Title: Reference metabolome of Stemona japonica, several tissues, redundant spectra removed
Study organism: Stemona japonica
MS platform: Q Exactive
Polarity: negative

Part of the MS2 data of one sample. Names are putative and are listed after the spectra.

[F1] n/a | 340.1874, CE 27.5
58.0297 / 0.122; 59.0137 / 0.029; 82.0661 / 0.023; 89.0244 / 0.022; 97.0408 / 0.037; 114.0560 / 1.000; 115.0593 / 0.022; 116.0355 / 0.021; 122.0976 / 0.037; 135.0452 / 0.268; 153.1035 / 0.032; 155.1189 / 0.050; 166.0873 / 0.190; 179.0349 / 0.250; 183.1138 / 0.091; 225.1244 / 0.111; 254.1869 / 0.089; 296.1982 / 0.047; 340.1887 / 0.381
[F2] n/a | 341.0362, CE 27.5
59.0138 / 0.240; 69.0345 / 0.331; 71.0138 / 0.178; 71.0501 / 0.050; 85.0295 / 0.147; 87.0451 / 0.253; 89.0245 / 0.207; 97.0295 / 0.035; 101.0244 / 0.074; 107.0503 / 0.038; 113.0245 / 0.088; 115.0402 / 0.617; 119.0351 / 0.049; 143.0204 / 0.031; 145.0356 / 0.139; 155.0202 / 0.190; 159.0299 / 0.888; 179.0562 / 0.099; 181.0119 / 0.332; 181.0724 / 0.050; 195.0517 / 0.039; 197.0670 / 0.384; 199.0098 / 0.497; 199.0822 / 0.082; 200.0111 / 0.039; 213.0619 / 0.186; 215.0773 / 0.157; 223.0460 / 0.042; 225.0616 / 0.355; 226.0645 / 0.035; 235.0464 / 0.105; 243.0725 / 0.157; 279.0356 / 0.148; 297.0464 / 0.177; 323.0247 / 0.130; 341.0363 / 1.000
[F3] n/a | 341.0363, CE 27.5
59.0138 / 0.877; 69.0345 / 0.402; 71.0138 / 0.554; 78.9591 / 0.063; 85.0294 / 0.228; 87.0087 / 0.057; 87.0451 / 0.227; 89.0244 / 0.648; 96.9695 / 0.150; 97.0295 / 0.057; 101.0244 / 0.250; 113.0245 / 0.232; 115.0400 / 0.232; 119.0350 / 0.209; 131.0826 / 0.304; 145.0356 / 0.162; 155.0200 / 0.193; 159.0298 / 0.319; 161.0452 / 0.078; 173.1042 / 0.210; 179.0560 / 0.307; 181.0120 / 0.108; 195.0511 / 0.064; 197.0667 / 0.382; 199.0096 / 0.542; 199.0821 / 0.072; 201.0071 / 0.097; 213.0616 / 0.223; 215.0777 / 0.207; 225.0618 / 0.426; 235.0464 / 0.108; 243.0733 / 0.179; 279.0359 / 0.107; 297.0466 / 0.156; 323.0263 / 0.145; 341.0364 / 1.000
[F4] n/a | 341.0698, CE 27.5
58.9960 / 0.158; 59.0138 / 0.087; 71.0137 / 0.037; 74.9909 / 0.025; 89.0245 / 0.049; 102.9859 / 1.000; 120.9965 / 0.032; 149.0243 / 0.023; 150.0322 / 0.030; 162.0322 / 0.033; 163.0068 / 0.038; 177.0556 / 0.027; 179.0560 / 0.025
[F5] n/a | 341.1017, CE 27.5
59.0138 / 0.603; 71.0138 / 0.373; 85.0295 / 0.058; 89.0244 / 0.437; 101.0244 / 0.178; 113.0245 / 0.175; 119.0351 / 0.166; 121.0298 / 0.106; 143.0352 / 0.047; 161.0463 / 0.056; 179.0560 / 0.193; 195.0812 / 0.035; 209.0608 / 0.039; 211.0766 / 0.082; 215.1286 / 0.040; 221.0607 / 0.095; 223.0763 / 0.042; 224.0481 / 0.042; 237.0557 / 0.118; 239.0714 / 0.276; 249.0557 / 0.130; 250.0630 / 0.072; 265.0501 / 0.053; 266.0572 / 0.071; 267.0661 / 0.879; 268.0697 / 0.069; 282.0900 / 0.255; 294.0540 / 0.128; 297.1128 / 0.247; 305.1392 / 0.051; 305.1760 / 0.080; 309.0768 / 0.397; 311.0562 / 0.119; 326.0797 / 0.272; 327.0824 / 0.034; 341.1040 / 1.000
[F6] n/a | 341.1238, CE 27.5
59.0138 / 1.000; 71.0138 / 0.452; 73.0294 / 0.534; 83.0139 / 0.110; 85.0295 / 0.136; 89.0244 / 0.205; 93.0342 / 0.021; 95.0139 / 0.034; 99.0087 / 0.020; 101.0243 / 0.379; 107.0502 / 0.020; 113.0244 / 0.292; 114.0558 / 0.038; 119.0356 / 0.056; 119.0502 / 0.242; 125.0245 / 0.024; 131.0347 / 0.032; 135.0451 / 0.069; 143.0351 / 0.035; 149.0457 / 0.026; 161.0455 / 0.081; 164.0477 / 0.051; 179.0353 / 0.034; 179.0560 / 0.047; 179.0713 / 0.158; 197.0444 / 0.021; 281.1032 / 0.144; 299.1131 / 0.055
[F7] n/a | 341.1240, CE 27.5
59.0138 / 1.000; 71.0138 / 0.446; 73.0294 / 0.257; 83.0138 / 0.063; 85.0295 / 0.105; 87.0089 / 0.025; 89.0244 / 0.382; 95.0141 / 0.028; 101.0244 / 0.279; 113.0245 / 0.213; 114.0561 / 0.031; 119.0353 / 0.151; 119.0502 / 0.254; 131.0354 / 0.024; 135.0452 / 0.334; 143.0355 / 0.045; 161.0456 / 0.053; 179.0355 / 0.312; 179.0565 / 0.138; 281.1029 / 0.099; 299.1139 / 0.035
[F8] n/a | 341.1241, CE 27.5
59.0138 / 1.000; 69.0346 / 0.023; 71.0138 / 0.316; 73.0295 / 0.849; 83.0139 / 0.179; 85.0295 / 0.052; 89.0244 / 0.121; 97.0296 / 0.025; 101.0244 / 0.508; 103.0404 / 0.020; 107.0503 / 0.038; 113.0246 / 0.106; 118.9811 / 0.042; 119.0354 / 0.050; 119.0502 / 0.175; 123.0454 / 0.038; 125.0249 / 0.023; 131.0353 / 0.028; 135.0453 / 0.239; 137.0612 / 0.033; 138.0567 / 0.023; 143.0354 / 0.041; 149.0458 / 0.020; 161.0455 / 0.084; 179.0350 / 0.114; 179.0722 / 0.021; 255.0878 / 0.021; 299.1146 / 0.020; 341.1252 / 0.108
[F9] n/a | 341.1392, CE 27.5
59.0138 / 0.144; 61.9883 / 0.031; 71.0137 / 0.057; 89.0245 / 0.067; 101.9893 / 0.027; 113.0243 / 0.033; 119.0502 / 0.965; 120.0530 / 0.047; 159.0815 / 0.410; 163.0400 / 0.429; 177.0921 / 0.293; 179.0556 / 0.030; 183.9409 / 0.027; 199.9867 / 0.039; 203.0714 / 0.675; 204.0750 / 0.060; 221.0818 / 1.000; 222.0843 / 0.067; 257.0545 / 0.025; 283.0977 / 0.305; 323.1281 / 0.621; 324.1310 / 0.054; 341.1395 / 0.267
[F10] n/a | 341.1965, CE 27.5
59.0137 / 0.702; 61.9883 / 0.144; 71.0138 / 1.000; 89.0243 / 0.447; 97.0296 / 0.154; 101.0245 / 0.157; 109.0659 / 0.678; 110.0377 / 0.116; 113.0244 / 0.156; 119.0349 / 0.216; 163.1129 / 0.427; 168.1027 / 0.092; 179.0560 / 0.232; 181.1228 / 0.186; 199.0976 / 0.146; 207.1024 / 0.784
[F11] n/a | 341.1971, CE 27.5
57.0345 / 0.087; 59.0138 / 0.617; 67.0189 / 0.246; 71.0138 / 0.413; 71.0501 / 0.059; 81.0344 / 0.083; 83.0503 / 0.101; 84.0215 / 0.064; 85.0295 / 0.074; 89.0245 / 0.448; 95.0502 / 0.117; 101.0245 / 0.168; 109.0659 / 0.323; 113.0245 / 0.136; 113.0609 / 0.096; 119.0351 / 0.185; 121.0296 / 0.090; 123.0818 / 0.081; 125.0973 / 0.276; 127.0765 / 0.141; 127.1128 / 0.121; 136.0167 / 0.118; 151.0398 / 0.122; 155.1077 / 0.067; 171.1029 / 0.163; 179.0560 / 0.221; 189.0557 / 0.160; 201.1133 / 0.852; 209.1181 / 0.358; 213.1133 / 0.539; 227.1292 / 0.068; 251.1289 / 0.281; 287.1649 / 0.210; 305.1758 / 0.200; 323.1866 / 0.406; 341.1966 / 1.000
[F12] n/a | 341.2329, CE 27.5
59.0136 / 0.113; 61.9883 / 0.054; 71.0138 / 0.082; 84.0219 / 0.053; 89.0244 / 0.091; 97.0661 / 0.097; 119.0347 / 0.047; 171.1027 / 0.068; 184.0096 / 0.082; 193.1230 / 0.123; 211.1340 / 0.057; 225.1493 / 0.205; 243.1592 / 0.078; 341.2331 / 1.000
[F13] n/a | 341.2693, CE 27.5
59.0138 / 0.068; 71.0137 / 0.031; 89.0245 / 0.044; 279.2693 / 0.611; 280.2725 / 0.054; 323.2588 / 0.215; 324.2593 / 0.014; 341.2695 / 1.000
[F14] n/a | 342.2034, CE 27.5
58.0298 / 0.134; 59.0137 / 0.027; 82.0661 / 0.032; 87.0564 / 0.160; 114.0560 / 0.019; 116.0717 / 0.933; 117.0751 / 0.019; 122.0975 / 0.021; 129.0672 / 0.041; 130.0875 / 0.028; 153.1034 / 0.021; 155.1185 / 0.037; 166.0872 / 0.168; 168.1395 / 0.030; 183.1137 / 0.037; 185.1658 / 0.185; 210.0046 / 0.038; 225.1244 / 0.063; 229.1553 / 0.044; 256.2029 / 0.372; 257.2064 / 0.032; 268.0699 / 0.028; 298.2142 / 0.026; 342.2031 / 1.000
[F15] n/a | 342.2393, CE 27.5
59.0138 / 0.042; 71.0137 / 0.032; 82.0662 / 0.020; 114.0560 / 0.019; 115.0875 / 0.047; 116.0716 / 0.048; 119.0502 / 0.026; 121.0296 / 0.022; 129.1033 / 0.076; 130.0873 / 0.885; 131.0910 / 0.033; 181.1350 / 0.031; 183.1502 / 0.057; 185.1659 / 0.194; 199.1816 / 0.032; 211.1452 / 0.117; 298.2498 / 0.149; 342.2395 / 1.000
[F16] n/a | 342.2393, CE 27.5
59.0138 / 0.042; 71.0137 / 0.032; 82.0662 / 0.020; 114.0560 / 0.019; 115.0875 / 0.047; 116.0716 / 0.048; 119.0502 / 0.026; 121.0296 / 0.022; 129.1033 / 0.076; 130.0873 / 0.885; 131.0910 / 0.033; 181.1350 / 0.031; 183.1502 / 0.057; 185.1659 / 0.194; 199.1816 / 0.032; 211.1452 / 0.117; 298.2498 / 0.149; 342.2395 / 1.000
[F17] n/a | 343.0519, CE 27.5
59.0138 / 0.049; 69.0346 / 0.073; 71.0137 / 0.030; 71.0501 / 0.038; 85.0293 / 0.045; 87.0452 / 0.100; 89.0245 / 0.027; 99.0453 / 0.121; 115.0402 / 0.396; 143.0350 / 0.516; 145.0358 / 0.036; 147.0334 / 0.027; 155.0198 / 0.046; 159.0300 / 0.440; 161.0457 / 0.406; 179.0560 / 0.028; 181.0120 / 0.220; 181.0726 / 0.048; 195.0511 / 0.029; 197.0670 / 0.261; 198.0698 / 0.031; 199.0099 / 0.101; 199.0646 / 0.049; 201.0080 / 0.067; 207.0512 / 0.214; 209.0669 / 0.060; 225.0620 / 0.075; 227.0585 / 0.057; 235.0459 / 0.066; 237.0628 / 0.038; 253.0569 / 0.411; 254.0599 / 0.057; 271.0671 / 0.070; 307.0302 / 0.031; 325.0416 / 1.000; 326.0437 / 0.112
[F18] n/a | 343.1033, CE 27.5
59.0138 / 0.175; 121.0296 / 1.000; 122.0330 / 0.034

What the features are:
F1 (340.1874): Likely formula C16H27N3O5 ([M-H]-, ion C16H26N3O5-). (p = 0.96).
Assigned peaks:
  58.0297: C2H4NO-
  114.0560: C5H8NO2-
  135.0452: C8H7O2-
  155.1189: C8H15N2O-
  166.0873: C9H12NO2-
  179.0349: C9H7O4-
  183.1138: C9H15N2O2-
  225.1244: C11H17N2O3-
  254.1869: C13H24N3O2- (loss of C3H2O3)
  296.1982: C15H26N3O3- (loss of CO2)
  340.1887: C16H26N3O5- (precursor)
Candidates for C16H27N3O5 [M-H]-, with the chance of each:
  CC(=O)NC(C)C(=O)NC(CC(C)C)C(=O)N1CCCC1C(=O)O (in silico), p=0.11
  other, p=0.89
F2 (341.0362): Formula C10H14O13 ([M-H]-), rings plus double bonds: 4. No structure assigned.
Assigned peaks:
  59.0138: C2H3O2-
  69.0345: C4H5O-
  71.0138: C3H3O2-
  71.0501: C4H7O-
  85.0295: C4H5O2-
  87.0451: C4H7O2-
  89.0245: C3H5O3-
  101.0244: C4H5O3-
  107.0503: C7H7O-
  113.0245: C5H5O3-
  115.0402: C5H7O3-
  119.0351: C4H7O4-
  155.0202: C3H7O7-
  159.0299: C6H7O5-
  179.0562: C6H11O6-
  195.0517: C6H11O7-
  199.0098: C4H7O9-
  223.0460: C7H11O8-
  225.0616: C7H13O8-
  235.0464: C8H11O8-
  279.0356: C9H11O10- (loss of CH2O3)
  297.0464: C9H13O11- (loss of CO2)
  323.0247: C10H11O12- (loss of H2O)
  341.0363: C10H13O13- (precursor)
F3 (341.0363): Formula C10H14O13 ([M-H]-), rings plus double bonds: 4. No structure assigned.
Assigned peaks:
  59.0138: C2H3O2-
  69.0345: C4H5O-
  71.0138: C3H3O2-
  85.0294: C4H5O2-
  87.0087: C3H3O3-
  87.0451: C4H7O2-
  89.0244: C3H5O3-
  97.0295: C5H5O2-
  101.0244: C4H5O3-
  113.0245: C5H5O3-
  115.0400: C5H7O3-
  119.0350: C4H7O4-
  155.0200: C3H7O7-
  159.0298: C6H7O5-
  161.0452: C6H9O5-
  179.0560: C6H11O6-
  195.0511: C6H11O7-
  199.0096: C4H7O9-
  225.0618: C7H13O8-
  235.0464: C8H11O8-
  279.0359: C9H11O10- (loss of CH2O3)
  297.0466: C9H13O11- (loss of CO2)
  323.0263: C10H11O12- (loss of H2O)
  341.0364: C10H13O13- (precursor)
F4 (341.0698): Best formula C15H18O7S as [M-H]-; not identified further.
Assigned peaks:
  58.9960: C2H3S-
  59.0138: C2H3O2-
  89.0245: C3H5O3-
  102.9859: C3H3O2S-
F5 (341.1017): Composition C19H17O6-; not identified further. (p = 0.94).
Assigned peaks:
  59.0138: C2H3O2-
  71.0138: C3H3O2-
  85.0295: C4H5O2-
  89.0244: C3H5O3-
  101.0244: C4H5O3-
  113.0245: C5H5O3-
  119.0351: C4H7O4-
  121.0298: C7H5O2-
  143.0352: C6H7O4-
  161.0463: C6H9O5-
  209.0608: C14H9O2-
  211.0766: C14H11O2-
  221.0607: C15H9O2-
  223.0763: C15H11O2-
  237.0557: C15H9O3-
  239.0714: C15H11O3-
  249.0557: C16H9O3- (loss of C3H8O3)
  265.0501: C16H9O4- (loss of C3H8O2)
  267.0661: C16H11O4- (loss of C3H6O2)
  282.0900: C17H14O4-•
  294.0540: C17H10O5-•
  297.1128: C18H17O4- (loss of CO2)
  309.0768: C18H13O5- (loss of CH4O)
  311.0562: C17H11O6- (loss of C2H6)
  326.0797: C18H14O6-•
  341.1040: C19H17O6- (precursor)
F6 (341.1238): Level 3: related to the [M-H]- ion of 2-[1-hydroxy-1-(4-methoxyphenyl)propan-2-yl]oxy-6-(hydroxymethyl)oxane-3,4,5-triol, COc1ccc(C(O)C(C)OC2OC(CO)C(O)C(O)C2O)cc1, with -H2 (-2.0157 Da). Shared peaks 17, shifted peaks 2. Ion C16H21O8-, neutral C16H22O8. The link is tentative.
Assigned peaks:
  59.0138: C2H3O2-
  71.0138: C3H3O2-
  73.0294: C3H5O2-
  83.0139: C4H3O2-
  85.0295: C4H5O2-
  89.0244: C3H5O3-
  95.0139: C5H3O2-
  99.0087: C4H3O3-
  101.0243: C4H5O3-
  113.0244: C5H5O3-
  119.0356: C4H7O4-
  125.0245: C6H5O3-
  143.0351: C6H7O4-
  161.0455: C6H9O5-
  179.0713: C10H11O3-
F7 (341.1240): Likely formula C16H22O8 ([M-H]-, ion C16H21O8-). Class: Organooxygen compounds. (p = 0.98).
Assigned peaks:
  59.0138: C2H3O2-
  71.0138: C3H3O2-
  73.0294: C3H5O2-
  83.0138: C4H3O2-
  85.0295: C4H5O2-
  89.0244: C3H5O3-
  101.0244: C4H5O3-
  113.0245: C5H5O3-
  119.0353: C4H7O4-
  119.0502: C8H7O-
  135.0452: C8H7O2-
  143.0355: C6H7O4-
  161.0456: C6H9O5-
  179.0355: C9H7O4-
  179.0565: C6H11O6-
  281.1029: C14H17O6- (loss of C2H4O2)
F8 (341.1241): Likely formula C16H22O8 ([M-H]-, ion C16H21O8-). Class: Organooxygen compounds.
Assigned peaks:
  59.0138: C2H3O2-
  71.0138: C3H3O2-
  73.0295: C3H5O2-
  83.0139: C4H3O2-
  85.0295: C4H5O2-
  89.0244: C3H5O3-
  101.0244: C4H5O3-
  113.0246: C5H5O3-
  119.0354: C4H7O4-
  119.0502: C8H7O-
  135.0453: C8H7O2-
  143.0354: C6H7O4-
  161.0455: C6H9O5-
  179.0350: C9H7O4-
  341.1252: C16H21O8- (precursor)
F9 (341.1392): Likely formula C20H22O5 ([M-H]-, ion C20H21O5-). Class: Flavonoids. (p = 0.99).
Assigned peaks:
  59.0138: C2H3O2-
  71.0137: C3H3O2-
  89.0245: C3H5O3-
  119.0502: C8H7O-
  159.0815: C11H11O-
  163.0400: C9H7O3-
  177.0921: C11H13O2-
  203.0714: C12H11O3-
  221.0818: C12H13O4-
  283.0977: C17H15O4- (loss of C3H6O)
  323.1281: C20H19O4- (loss of H2O)
  341.1395: C20H21O5- (precursor)
Candidates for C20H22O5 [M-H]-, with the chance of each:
  CC(C)(O)C=Cc1c(O)ccc2c1OC(c1ccc(O)cc1)CC2O (in silico), p=0.10
  other, p=0.90
F10 (341.1965): Composition C18H29O6-; not identified further. (p = 0.97).
Assigned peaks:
  59.0137: C2H3O2-
  71.0138: C3H3O2-
  89.0243: C3H5O3-
  97.0296: C5H5O2-
  101.0245: C4H5O3-
  109.0659: C7H9O-
  110.0377: C6H6O2-•
  113.0244: C5H5O3-
  119.0349: C4H7O4-
  163.1129: C11H15O-
  179.0560: C6H11O6-
  181.1228: C11H17O2-
  199.0976: C10H15O4-
  207.1024: C12H15O3-
F11 (341.1971): Likely formula C18H30O6 ([M-H]-, ion C18H29O6-).
Assigned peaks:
  57.0345: C3H5O-
  59.0138: C2H3O2-
  67.0189: C4H3O-
  71.0138: C3H3O2-
  71.0501: C4H7O-
  81.0344: C5H5O-
  83.0503: C5H7O-
  85.0295: C4H5O2-
  89.0245: C3H5O3-
  95.0502: C6H7O-
  101.0245: C4H5O3-
  109.0659: C7H9O-
  113.0245: C5H5O3-
  113.0609: C6H9O2-
  119.0351: C4H7O4-
  121.0296: C7H5O2-
  123.0818: C8H11O-
  125.0973: C8H13O-
  127.0765: C7H11O2-
  127.1128: C8H15O-
  136.0167: C7H4O3-•
  151.0398: C8H7O3-
  155.1077: C9H15O2-
  171.1029: C9H15O3-
  179.0560: C6H11O6-
  201.1133: C10H17O4-
  209.1181: C12H17O3-
  213.1133: C11H17O4-
  227.1292: C12H19O4-
  251.1289: C14H19O4- (loss of C4H10O2)
  287.1649: C18H23O3- (loss of 3 H2O)
  305.1758: C18H25O4- (loss of 2 H2O)
  323.1866: C18H27O5- (loss of H2O)
  341.1966: C18H29O6- (precursor)
F12 (341.2329): Composition C19H33O5-; not identified further.
Assigned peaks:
  59.0136: C2H3O2-
  71.0138: C3H3O2-
  89.0244: C3H5O3-
  97.0661: C6H9O-
  119.0347: C4H7O4-
  171.1027: C9H15O3-
  193.1230: C12H17O2-
  211.1340: C12H19O3-
  225.1493: C13H21O3-
  341.2331: C19H33O5- (precursor)
F13 (341.2693): Likely formula C20H38O4 ([M-H]-, ion C20H37O4-). Class: Fatty Acyls.
Assigned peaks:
  59.0138: C2H3O2-
  71.0137: C3H3O2-
  89.0245: C3H5O3-
  279.2693: C19H35O- (loss of CH2O3)
  323.2588: C20H35O3- (loss of H2O)
  341.2695: C20H37O4- (precursor)
Candidates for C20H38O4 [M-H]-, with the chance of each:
  Eicosanedioic acid, O=C(O)CCCCCCCCCCCCCCCCCCC(=O)O, p=0.29
  2,6,10,14-tetramethylhexadecanedioic acid, CC(CCCC(C)CCCC(C)C(=O)O)CCCC(C)CC(=O)O, p=0.08
  other, p=0.63
F14 (342.2034): Likely formula C16H29N3O5 ([M-H]-, ion C16H28N3O5-). (p = 0.99).
Assigned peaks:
  58.0298: C2H4NO-
  87.0564: C3H7N2O-
  116.0717: C5H10NO2-
  129.0672: C5H9N2O2-
  166.0872: C9H12NO2-
  185.1658: C10H21N2O-
  225.1244: C11H17N2O3-
  229.1553: C11H21N2O3-
  256.2029: C13H26N3O2- (loss of C3H2O3)
  342.2031: C16H28N3O5- (precursor)
Candidates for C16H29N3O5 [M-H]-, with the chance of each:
  CC(=O)NC(C)C(=O)NC(CC(C)C)C(=O)NC(C(=O)O)C(C)C (in silico), p=0.13
  other, p=0.87
F15 (342.2393): Likely formula C17H33N3O4 ([M-H]-, ion C17H32N3O4-). Class: Polypeptides.
Assigned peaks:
  59.0138: C2H3O2-
  115.0875: C5H11N2O-
  116.0716: C5H10NO2-
  129.1033: C6H13N2O-
  130.0873: C6H12NO2-
  183.1502: C10H19N2O-
  185.1659: C10H21N2O-
  211.1452: C11H19N2O2-
  298.2498: C16H32N3O2- (loss of CO2)
  342.2395: C17H32N3O4- (precursor)
F16 (342.2393): Likely formula C17H33N3O4 ([M-H]-, ion C17H32N3O4-). Class: Polypeptides.
Assigned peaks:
  59.0138: C2H3O2-
  115.0875: C5H11N2O-
  116.0716: C5H10NO2-
  129.1033: C6H13N2O-
  130.0873: C6H12NO2-
  183.1502: C10H19N2O-
  185.1659: C10H21N2O-
  211.1452: C11H19N2O2-
  298.2498: C16H32N3O2- (loss of CO2)
  342.2395: C17H32N3O4- (precursor)
F17 (343.0519): Formula C10H16O13 ([M-H]-), rings plus double bonds: 3. No structure assigned.
Assigned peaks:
  59.0138: C2H3O2-
  69.0346: C4H5O-
  85.0293: C4H5O2-
  87.0452: C4H7O2-
  99.0453: C5H7O2-
  115.0402: C5H7O3-
  143.0350: C6H7O4-
  155.0198: C3H7O7-
  159.0300: C6H7O5-
  161.0457: C6H9O5-
  181.0726: C6H13O6-
  197.0670: C6H13O7-
  199.0099: C4H7O9-
  207.0512: C7H11O7-
  209.0669: C7H13O7-
  225.0620: C7H13O8-
  235.0459: C8H11O8-
  253.0569: C8H13O9- (loss of C2H2O4)
  271.0671: C8H15O10- (loss of C2O3)
  325.0416: C10H13O12- (loss of H2O)
F18 (343.1033): Likely formula C15H20O9 ([M-H]-, ion C15H19O9-). (p = 0.91).
Assigned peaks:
  59.0138: C2H3O2-
  121.0296: C7H5O2-
